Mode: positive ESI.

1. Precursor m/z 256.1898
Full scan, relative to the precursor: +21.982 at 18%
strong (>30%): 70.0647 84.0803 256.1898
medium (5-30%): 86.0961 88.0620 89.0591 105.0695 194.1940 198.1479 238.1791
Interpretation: Best ion formula, uncertain: C14H26NO3+. RT 3.5 min. Collision energy 35.
Peaks: 70.0647: C4H8N+; 84.0803: C5H10N+; 86.0961: C5H12N+; 105.0695: C8H9+; 198.1479: C11H20NO2+ (C3H6O lost); 238.1791: C14H24NO2+ (H2O lost); 256.1898: C14H26NO3+ (precursor)

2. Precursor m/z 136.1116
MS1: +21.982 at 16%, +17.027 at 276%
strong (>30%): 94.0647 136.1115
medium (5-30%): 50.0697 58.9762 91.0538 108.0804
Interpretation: Ion formula C9H14N+; adduct and structure open. RT 3.5 min. Collision energy 35.
Peaks: 91.0538: C7H7+ (C2H7N lost); 94.0647: C6H8N+ (C3H6 lost); 108.0804: C7H10N+ (C2H4 lost); 136.1115: C9H14N+ (precursor)

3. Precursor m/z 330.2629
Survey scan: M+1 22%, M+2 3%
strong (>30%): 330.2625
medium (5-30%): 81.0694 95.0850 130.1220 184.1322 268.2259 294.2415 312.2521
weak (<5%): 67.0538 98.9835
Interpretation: C18H36NO4+; most likely C18H35NO4 as [M+H]+. No structure assigned. RT 3.5 min. Collision energy 35.
Peaks: 67.0538: C5H7+; 81.0694: C6H9+; 95.0850: C7H11+; 130.1220: C7H16NO+; 184.1322: C10H18NO2+; 268.2259: C16H30NO2+ (C2H6O2 lost); 294.2415: C18H32NO2+ (2 H2O lost); 312.2521: C18H34NO3+ (H2O lost); 330.2625: C18H36NO4+ (precursor)

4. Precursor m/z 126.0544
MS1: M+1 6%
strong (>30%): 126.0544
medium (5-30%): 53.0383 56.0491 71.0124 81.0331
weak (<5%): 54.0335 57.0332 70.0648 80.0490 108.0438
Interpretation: Ion formula C6H8NO2+; adduct and structure open. RT 3.5 min. Collision energy 35.
Peaks: 53.0383: C4H5+ (C2H3NO2 lost); 54.0335: C3H4N+ (C3H4O2 lost); 56.0491: C3H6N+ (C3H2O2 lost); 57.0332: C3H5O+ (C3H3NO lost); 70.0648: C4H8N+ (C2O2 lost); 71.0124: C3H3O2+ (C3H5N lost); 80.0490: C5H6N+ (CH2O2 lost); 81.0331: C5H5O+ (CH3NO lost); 108.0438: C6H6NO+ (H2O lost); 126.0544: C6H8NO2+ (precursor)

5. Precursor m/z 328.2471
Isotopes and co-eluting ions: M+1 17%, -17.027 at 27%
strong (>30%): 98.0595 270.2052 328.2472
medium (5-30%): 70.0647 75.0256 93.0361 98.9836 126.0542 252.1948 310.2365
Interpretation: Ion formula C18H34NO4+; adduct and structure open. RT 3.5 min. Collision energy 35.
Peaks: 70.0647: C4H8N+; 98.0595: C5H8NO+; 126.0542: C6H8NO2+; 252.1948: C15H26NO2+ (C3H8O2 lost); 270.2052: C15H28NO3+ (C3H6O lost); 310.2365: C18H32NO3+ (H2O lost); 328.2472: C18H34NO4+ (precursor)

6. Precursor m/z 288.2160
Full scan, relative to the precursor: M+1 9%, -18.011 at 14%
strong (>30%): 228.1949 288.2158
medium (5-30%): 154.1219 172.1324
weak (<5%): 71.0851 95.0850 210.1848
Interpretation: Ion formula C15H30NO4+; adduct and structure open. RT 3.5 min. Collision energy 35.
Peaks: 71.0851: C5H11+; 95.0850: C7H11+; 154.1219: C9H16NO+; 172.1324: C9H18NO2+; 210.1848: C13H24NO+ (C2H6O3 lost); 228.1949: C13H26NO2+ (C2H4O2 lost); 288.2158: C15H30NO4+ (precursor)

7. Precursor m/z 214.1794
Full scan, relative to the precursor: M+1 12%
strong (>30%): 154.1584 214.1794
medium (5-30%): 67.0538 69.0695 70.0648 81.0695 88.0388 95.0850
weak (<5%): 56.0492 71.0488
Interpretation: Ion formula C12H24NO2+; adduct and structure open. RT 3.5 min. Collision energy 35.
Peaks: 56.0492: C3H6N+; 67.0538: C5H7+; 69.0695: C5H9+; 70.0648: C4H8N+; 71.0488: C4H7O+; 81.0695: C6H9+; 88.0388: C3H6NO2+; 95.0850: C7H11+; 154.1584: C10H20N+ (C2H4O2 lost); 214.1794: C12H24NO2+ (precursor)

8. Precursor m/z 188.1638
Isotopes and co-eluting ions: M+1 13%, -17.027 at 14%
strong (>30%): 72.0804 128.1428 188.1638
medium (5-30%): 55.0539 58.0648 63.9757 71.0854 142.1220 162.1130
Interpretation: C10H22NO2+; most likely C10H21NO2 as [M+H]+. No structure assigned. RT 3.5 min. Collision energy 35.
Peaks: 55.0539: C4H7+; 58.0648: C3H8N+; 71.0854: C5H11+; 72.0804: C4H10N+; 128.1428: C8H18N+ (C2H4O2 lost); 142.1220: C8H16NO+ (C2H6O lost); 188.1638: C10H22NO2+ (precursor)

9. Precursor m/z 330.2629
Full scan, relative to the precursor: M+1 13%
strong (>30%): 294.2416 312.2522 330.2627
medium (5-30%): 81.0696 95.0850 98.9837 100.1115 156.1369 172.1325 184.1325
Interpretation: C18H36NO4+; most likely C18H35NO4 as [M+H]+. No structure assigned. RT 3.5 min. Collision energy 35.
Peaks: 81.0696: C6H9+; 95.0850: C7H11+; 100.1115: C6H14N+; 156.1369: C9H18NO+; 172.1325: C9H18NO2+; 184.1325: C10H18NO2+; 294.2416: C18H32NO2+ (2 H2O lost); 312.2522: C18H34NO3+ (H2O lost); 330.2627: C18H36NO4+ (precursor)

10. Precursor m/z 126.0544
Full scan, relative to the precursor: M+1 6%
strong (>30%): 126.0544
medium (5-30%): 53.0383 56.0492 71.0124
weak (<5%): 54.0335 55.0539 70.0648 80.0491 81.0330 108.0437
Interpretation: Ion formula C6H8NO2+; adduct and structure open. RT 3.5 min. Collision energy 35.
Peaks: 53.0383: C4H5+ (C2H3NO2 lost); 54.0335: C3H4N+ (C3H4O2 lost); 55.0539: C4H7+ (C2HNO2 lost); 56.0492: C3H6N+ (C3H2O2 lost); 70.0648: C4H8N+ (C2O2 lost); 71.0124: C3H3O2+ (C3H5N lost); 80.0491: C5H6N+ (CH2O2 lost); 81.0330: C5H5O+ (CH3NO lost); 108.0437: C6H6NO+ (H2O lost); 126.0544: C6H8NO2+ (precursor)

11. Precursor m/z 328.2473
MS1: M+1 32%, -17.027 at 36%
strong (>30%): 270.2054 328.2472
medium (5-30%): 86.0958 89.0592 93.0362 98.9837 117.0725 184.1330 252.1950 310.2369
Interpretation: Ion formula C18H34NO4+; adduct and structure open. RT 3.5 min. Collision energy 35.
Peaks: 86.0958: C5H12N+; 184.1330: C10H18NO2+; 252.1950: C15H26NO2+ (C3H8O2 lost); 270.2054: C15H28NO3+ (C3H6O lost); 310.2369: C18H32NO3+ (H2O lost); 328.2472: C18H34NO4+ (precursor)

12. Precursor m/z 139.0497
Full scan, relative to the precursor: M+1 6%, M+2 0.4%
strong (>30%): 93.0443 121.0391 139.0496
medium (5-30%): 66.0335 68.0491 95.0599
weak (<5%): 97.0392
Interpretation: Neutral formula C6H6N2O2 ([M+H]+); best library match Urocanic acid, SMILES O=C(O)C=Cc1cnc[nH]1. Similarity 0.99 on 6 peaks. RT 3.6 min. Collision energy 35.
Peaks: 66.0335: C4H4N+ (C2H3NO2 lost); 68.0491: C4H6N+ (C2HNO2 lost); 93.0443: C5H5N2+ (CH2O2 lost); 95.0599: C5H7N2+ (CO2 lost); 97.0392: C4H5N2O+ (C2H2O lost); 121.0391: C6H5N2O+ (H2O lost); 139.0496: C6H7N2O2+ (precursor)

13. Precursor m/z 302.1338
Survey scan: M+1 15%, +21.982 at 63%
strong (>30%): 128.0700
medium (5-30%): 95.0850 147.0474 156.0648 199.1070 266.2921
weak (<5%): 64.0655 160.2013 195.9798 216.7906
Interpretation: C12H20N3O6+; most likely C12H19N3O6 as [M+H]+. No structure assigned. RT 3.6 min. Collision energy 35.
Candidates for C12H19N3O6 [M+H]+, with the chance of each: COC(=O)N1CCCC1C(=O)NC(C)C(=O)NCC(=O)O (in silico) 0.21; not listed 0.79
Peaks: 95.0850: C7H11+; 128.0700: C6H10NO2+; 156.0648: C7H10NO3+; 199.1070: C9H15N2O3+

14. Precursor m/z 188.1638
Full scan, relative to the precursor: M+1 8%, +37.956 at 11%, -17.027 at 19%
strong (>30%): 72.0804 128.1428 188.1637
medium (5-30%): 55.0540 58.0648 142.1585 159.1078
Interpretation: C10H22NO2+; most likely C10H21NO2 as [M+H]+. No structure assigned. RT 3.6 min. Collision energy 35.
Peaks: 55.0540: C4H7+; 58.0648: C3H8N+; 72.0804: C4H10N+; 128.1428: C8H18N+ (C2H4O2 lost); 142.1585: C9H20N+ (CH2O2 lost); 188.1637: C10H22NO2+ (precursor)

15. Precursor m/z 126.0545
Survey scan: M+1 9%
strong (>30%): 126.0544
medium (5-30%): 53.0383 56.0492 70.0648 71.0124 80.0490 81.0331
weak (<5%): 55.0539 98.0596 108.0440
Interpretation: Ion formula C6H8NO2+; adduct and structure open. RT 3.6 min. Collision energy 35.
Peaks: 53.0383: C4H5+ (C2H3NO2 lost); 55.0539: C4H7+ (C2HNO2 lost); 56.0492: C3H6N+ (C3H2O2 lost); 70.0648: C4H8N+ (C2O2 lost); 71.0124: C3H3O2+ (C3H5N lost); 80.0490: C5H6N+ (CH2O2 lost); 81.0331: C5H5O+ (CH3NO lost); 98.0596: C5H8NO+ (CO lost); 108.0440: C6H6NO+ (H2O lost); 126.0544: C6H8NO2+ (precursor)

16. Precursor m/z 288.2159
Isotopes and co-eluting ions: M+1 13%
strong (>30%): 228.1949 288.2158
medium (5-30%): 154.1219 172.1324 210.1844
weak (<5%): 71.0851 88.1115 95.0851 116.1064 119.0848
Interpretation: Ion formula C15H30NO4+; adduct and structure open. RT 3.6 min. Collision energy 35.
Peaks: 116.1064: C6H14NO+; 154.1219: C9H16NO+; 172.1324: C9H18NO2+; 210.1844: C13H24NO+ (C2H6O3 lost); 228.1949: C13H26NO2+ (C2H4O2 lost); 288.2158: C15H30NO4+ (precursor)

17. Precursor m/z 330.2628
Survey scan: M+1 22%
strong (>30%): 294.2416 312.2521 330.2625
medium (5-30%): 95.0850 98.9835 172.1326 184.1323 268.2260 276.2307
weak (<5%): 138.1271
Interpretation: C18H36NO4+; most likely C18H35NO4 as [M+H]+. No structure assigned. RT 3.6 min. Collision energy 35.
Peaks: 95.0850: C7H11+; 138.1271: C9H16N+; 172.1326: C9H18NO2+; 184.1323: C10H18NO2+; 268.2260: C16H30NO2+ (C2H6O2 lost); 276.2307: C18H30NO+ (3 H2O lost); 294.2416: C18H32NO2+ (2 H2O lost); 312.2521: C18H34NO3+ (H2O lost); 330.2625: C18H36NO4+ (precursor)

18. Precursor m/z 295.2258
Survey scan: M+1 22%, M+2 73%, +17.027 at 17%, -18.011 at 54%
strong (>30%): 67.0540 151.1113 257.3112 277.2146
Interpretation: Ion formula C18H31O3+; adduct and structure open. RT 3.6 min. Collision energy 35.
Peaks: 67.0540: C5H7+; 151.1113: C10H15O+; 277.2146: C18H29O2+ (H2O lost)

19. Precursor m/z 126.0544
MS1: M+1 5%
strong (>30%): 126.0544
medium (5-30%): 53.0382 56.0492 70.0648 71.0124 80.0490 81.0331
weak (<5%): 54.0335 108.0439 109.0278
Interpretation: Ion formula C6H8NO2+; adduct and structure open. RT 3.6 min. Collision energy 35.
Peaks: 53.0382: C4H5+ (C2H3NO2 lost); 54.0335: C3H4N+ (C3H4O2 lost); 56.0492: C3H6N+ (C3H2O2 lost); 70.0648: C4H8N+ (C2O2 lost); 71.0124: C3H3O2+ (C3H5N lost); 80.0490: C5H6N+ (CH2O2 lost); 81.0331: C5H5O+ (CH3NO lost); 108.0439: C6H6NO+ (H2O lost); 109.0278: C6H5O2+ (NH3 lost); 126.0544: C6H8NO2+ (precursor)

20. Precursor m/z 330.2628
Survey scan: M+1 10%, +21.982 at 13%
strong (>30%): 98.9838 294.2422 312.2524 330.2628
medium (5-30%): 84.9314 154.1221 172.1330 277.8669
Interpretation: Ion formula C18H36NO4+; adduct and structure open. RT 3.6 min. Collision energy 35.
Peaks: 154.1221: C9H16NO+; 172.1330: C9H18NO2+; 294.2422: C18H32NO2+ (2 H2O lost); 312.2524: C18H34NO3+ (H2O lost); 330.2628: C18H36NO4+ (precursor)

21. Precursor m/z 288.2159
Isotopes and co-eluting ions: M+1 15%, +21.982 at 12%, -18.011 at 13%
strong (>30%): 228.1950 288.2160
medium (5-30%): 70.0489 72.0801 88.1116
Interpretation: Ion formula C15H30NO4+; adduct and structure open. RT 3.7 min. Collision energy 35.
Peaks: 72.0801: C4H10N+; 88.1116: C5H14N+; 228.1950: C13H26NO2+ (C2H4O2 lost); 288.2160: C15H30NO4+ (precursor)

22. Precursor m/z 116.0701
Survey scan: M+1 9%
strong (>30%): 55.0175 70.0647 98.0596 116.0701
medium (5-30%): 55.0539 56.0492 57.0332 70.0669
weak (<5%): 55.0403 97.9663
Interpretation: C5H10NO2+; most likely C5H9NO2 as [M+H]+. No structure assigned. RT 3.7 min. Collision energy 35.
Candidates for C5H9NO2 [M+H]+, with the chance of each: 5-hydroxypiperidin-2-one, O=C1CCC(O)CN1 0.07; 5-(hydroxymethyl)pyrrolidin-2-one, O=C1CCC(CO)N1 0.05; not listed 0.88
Peaks: 55.0175: C3H3O+ (C2H7NO lost); 55.0539: C4H7+ (CH3NO2 lost); 56.0492: C3H6N+ (C2H4O2 lost); 57.0332: C3H5O+ (C2H5NO lost); 70.0647: C4H8N+ (CH2O2 lost); 98.0596: C5H8NO+ (H2O lost); 116.0701: C5H10NO2+ (precursor)

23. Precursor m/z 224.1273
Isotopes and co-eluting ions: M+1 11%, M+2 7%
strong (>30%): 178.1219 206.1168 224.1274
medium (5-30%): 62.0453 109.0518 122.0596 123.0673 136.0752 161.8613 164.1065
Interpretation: Ion formula C12H18NO3+; adduct and structure open. RT 3.7 min. Collision energy 35.
Peaks: 109.0518: C6H7NO+•; 122.0596: C7H8NO+; 123.0673: C7H9NO+•; 136.0752: C8H10NO+ (C4H8O2 lost); 164.1065: C10H14NO+ (C2H4O2 lost); 178.1219: C11H16NO+ (CH2O2 lost); 206.1168: C12H16NO2+ (H2O lost); 224.1274: C12H18NO3+ (precursor)

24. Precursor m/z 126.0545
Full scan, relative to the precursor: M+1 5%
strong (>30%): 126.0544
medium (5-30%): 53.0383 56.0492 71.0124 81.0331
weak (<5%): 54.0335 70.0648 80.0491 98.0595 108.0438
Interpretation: Ion formula C6H8NO2+; adduct and structure open. RT 3.7 min. Collision energy 35.
Peaks: 53.0383: C4H5+ (C2H3NO2 lost); 54.0335: C3H4N+ (C3H4O2 lost); 56.0492: C3H6N+ (C3H2O2 lost); 70.0648: C4H8N+ (C2O2 lost); 71.0124: C3H3O2+ (C3H5N lost); 80.0491: C5H6N+ (CH2O2 lost); 81.0331: C5H5O+ (CH3NO lost); 98.0595: C5H8NO+ (CO lost); 108.0438: C6H6NO+ (H2O lost); 126.0544: C6H8NO2+ (precursor)

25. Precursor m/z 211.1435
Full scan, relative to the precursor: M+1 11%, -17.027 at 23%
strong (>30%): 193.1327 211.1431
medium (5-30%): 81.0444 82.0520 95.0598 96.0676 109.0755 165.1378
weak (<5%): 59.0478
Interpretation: C11H19N2O2+; most likely C11H18N2O2 as [M+H]+. No structure assigned. RT 3.7 min. Collision energy 35.
Candidates for C11H18N2O2 [M+H]+, with the chance of each: 8-(1H-imidazol-5-yl)octanoic acid, O=C(O)CCCCCCCc1cnc[nH]1 0.44; not listed 0.56
Peaks: 81.0444: C4H5N2+; 95.0598: C5H7N2+; 109.0755: C6H9N2+; 165.1378: C10H17N2+ (CH2O2 lost); 193.1327: C11H17N2O+ (H2O lost); 211.1431: C11H19N2O2+ (precursor)

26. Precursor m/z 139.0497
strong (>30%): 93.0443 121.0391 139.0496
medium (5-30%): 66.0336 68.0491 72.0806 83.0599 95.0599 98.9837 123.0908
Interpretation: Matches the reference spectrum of Urocanic acid. Formula C6H6N2O2, ion [M+H]+, structure O=C(O)C=Cc1cnc[nH]1. Isomers are not excluded. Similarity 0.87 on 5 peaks. RT 3.7 min. Collision energy 35.
Peaks: 66.0336: C4H4N+ (C2H3NO2 lost); 68.0491: C4H6N+ (C2HNO2 lost); 93.0443: C5H5N2+ (CH2O2 lost); 95.0599: C5H7N2+ (CO2 lost); 121.0391: C6H5N2O+ (H2O lost); 139.0496: C6H7N2O2+ (precursor)

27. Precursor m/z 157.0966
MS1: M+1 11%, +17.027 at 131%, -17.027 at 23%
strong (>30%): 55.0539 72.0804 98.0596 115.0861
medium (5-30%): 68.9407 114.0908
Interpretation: Ion formula C7H13N2O2+; adduct and structure open. RT 3.7 min. Collision energy 35.
Peaks: 55.0539: C4H7+; 72.0804: C4H10N+ (C3H3NO2 lost); 98.0596: C5H8NO+ (C2H5NO lost); 114.0908: C6H12NO+ (HNCO lost); 115.0861: C5H11N2O+ (C2H2O lost)

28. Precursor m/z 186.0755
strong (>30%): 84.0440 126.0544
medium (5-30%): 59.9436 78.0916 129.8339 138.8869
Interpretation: Ion formula C8H12NO4+; adduct and structure open. RT 3.7 min. Collision energy 35.
Peaks: 84.0440: C4H6NO+; 126.0544: C6H8NO2+ (C2H4O2 lost)

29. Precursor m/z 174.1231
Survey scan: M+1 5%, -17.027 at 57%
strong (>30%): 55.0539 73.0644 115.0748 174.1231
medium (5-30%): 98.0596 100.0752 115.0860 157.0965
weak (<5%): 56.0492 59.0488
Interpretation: C7H16N3O2+; most likely C7H15N3O2 as [M+H]+. No structure assigned. RT 3.7 min. Collision energy 35.
Peaks: 55.0539: C4H7+; 56.0492: C3H6N+; 73.0644: C4H9O+; 98.0596: C5H8NO+ (C2H8N2O lost); 100.0752: C5H10NO+ (C2H6N2O lost); 115.0748: C6H11O2+ (CH5N3 lost); 115.0860: C5H11N2O+ (C2H5NO lost); 157.0965: C7H13N2O2+ (NH3 lost); 174.1231: C7H16N3O2+ (precursor)

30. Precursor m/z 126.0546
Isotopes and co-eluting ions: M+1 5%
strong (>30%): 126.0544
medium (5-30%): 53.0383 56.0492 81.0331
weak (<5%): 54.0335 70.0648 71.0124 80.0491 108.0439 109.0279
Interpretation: Ion formula C6H8NO2+; adduct and structure open. RT 3.7 min. Collision energy 35.
Peaks: 53.0383: C4H5+ (C2H3NO2 lost); 54.0335: C3H4N+ (C3H4O2 lost); 56.0492: C3H6N+ (C3H2O2 lost); 70.0648: C4H8N+ (C2O2 lost); 71.0124: C3H3O2+ (C3H5N lost); 80.0491: C5H6N+ (CH2O2 lost); 81.0331: C5H5O+ (CH3NO lost); 108.0439: C6H6NO+ (H2O lost); 109.0279: C6H5O2+ (NH3 lost); 126.0544: C6H8NO2+ (precursor)

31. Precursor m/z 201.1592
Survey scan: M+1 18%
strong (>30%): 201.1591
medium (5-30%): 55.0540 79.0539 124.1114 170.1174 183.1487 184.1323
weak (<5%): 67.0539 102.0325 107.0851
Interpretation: Ion formula C10H21N2O2+; adduct and structure open. RT 3.7 min. Collision energy 35.
Peaks: 55.0540: C4H7+; 67.0539: C5H7+; 79.0539: C6H7+; 107.0851: C8H11+ (C2H10N2O2 lost); 124.1114: C8H14N+ (C2H7NO2 lost); 170.1174: C9H16NO2+ (CH5N lost); 183.1487: C10H19N2O+ (H2O lost); 184.1323: C10H18NO2+ (NH3 lost); 201.1591: C10H21N2O2+ (precursor)

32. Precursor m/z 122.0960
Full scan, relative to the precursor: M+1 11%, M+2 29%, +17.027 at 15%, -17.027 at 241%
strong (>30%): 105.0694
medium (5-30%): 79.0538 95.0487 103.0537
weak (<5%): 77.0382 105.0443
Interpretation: [M+H]+ of Phenethylamine (C8H11N); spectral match. NCCc1ccccc1. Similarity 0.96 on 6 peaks. RT 3.7 min. Collision energy 35.
Peaks: 77.0382: C6H5+ phenyl; 79.0538: C6H7+ (C2H5N lost); 105.0694: C8H9+ (NH3 lost)

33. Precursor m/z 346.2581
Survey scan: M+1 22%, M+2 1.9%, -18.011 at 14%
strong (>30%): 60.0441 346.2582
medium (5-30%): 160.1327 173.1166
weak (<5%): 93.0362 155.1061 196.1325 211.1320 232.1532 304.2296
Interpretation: Best ion formula, uncertain: C18H36NO5+. This ion alone may not settle the call. RT 3.7 min. Collision energy 35.
Peaks: 60.0441: C2H6NO+; 155.1061: C9H15O2+; 160.1327: C8H18NO2+; 173.1166: C9H17O3+; 232.1532: C11H22NO4+; 346.2582: C18H36NO5+ (precursor)

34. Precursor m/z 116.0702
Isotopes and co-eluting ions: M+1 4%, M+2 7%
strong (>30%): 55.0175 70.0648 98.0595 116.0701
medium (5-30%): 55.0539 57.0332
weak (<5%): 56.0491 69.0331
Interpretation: C5H10NO2+; most likely C5H9NO2 as [M+H]+. No structure assigned. RT 3.8 min. Collision energy 35.
Candidates for C5H9NO2 [M+H]+, with the chance of each: 5-hydroxypiperidin-2-one, O=C1CCC(O)CN1 0.07; 5-(hydroxymethyl)pyrrolidin-2-one, O=C1CCC(CO)N1 0.05; not listed 0.88
Peaks: 55.0175: C3H3O+ (C2H7NO lost); 55.0539: C4H7+ (CH3NO2 lost); 57.0332: C3H5O+ (C2H5NO lost); 70.0648: C4H8N+ (CH2O2 lost); 98.0595: C5H8NO+ (H2O lost); 116.0701: C5H10NO2+ (precursor)

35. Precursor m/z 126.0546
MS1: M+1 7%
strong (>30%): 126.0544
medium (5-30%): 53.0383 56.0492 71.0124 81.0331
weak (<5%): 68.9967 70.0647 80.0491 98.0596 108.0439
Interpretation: Ion formula C6H8NO2+; adduct and structure open. RT 3.8 min. Collision energy 35.
Peaks: 53.0383: C4H5+ (C2H3NO2 lost); 56.0492: C3H6N+ (C3H2O2 lost); 68.9967: C3HO2+ (C3H7N lost); 70.0647: C4H8N+ (C2O2 lost); 71.0124: C3H3O2+ (C3H5N lost); 80.0491: C5H6N+ (CH2O2 lost); 81.0331: C5H5O+ (CH3NO lost); 98.0596: C5H8NO+ (CO lost); 108.0439: C6H6NO+ (H2O lost); 126.0544: C6H8NO2+ (precursor)

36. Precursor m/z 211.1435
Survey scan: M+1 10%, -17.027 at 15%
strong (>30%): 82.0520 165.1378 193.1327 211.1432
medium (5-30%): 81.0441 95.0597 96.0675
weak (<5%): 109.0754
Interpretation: C11H19N2O2+; most likely C11H18N2O2 as [M+H]+. No structure assigned. Class: Fatty Acyls. RT 3.8 min. Collision energy 35.
Candidates for C11H18N2O2 [M+H]+, with the chance of each: 8-(1H-imidazol-5-yl)octanoic acid, O=C(O)CCCCCCCc1cnc[nH]1 0.44; not listed 0.56
Peaks: 81.0441: C4H5N2+; 95.0597: C5H7N2+; 165.1378: C10H17N2+ (CH2O2 lost); 193.1327: C11H17N2O+ (H2O lost); 211.1432: C11H19N2O2+ (precursor)

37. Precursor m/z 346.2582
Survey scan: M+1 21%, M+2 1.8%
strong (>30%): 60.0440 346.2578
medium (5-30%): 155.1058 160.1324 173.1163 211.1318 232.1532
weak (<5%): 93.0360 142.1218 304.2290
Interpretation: Best ion formula, uncertain: C18H36NO5+. This ion alone may not settle the call. RT 3.8 min. Collision energy 35.
Peaks: 60.0440: C2H6NO+; 142.1218: C8H16NO+; 155.1058: C9H15O2+; 160.1324: C8H18NO2+; 173.1163: C9H17O3+; 232.1532: C11H22NO4+; 346.2578: C18H36NO5+ (precursor)

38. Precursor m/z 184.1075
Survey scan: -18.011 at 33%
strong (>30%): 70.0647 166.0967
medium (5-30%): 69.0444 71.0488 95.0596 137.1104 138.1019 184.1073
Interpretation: Ion formula C8H14N3O2+; adduct and structure open. RT 3.8 min. Collision energy 35.
Peaks: 69.0444: C3H5N2+; 70.0647: C4H8N+; 71.0488: C4H7O+; 95.0596: C5H7N2+ (C3H7NO2 lost); 138.1019: C7H12N3+ (CH2O2 lost); 166.0967: C8H12N3O+ (H2O lost); 184.1073: C8H14N3O2+ (precursor)

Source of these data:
Source: Homo sapiens
Acquired on: Obitrap ID-X Tribrid
Study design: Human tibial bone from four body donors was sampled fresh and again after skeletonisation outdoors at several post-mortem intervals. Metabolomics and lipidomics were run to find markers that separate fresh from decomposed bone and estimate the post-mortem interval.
Sample: material: tibial bone; clinical group: deceased body donor; decomposition stage: Skeletonised; method: HILIC, positive ESI, metabolomics; time: 872 days post-mortem
Title: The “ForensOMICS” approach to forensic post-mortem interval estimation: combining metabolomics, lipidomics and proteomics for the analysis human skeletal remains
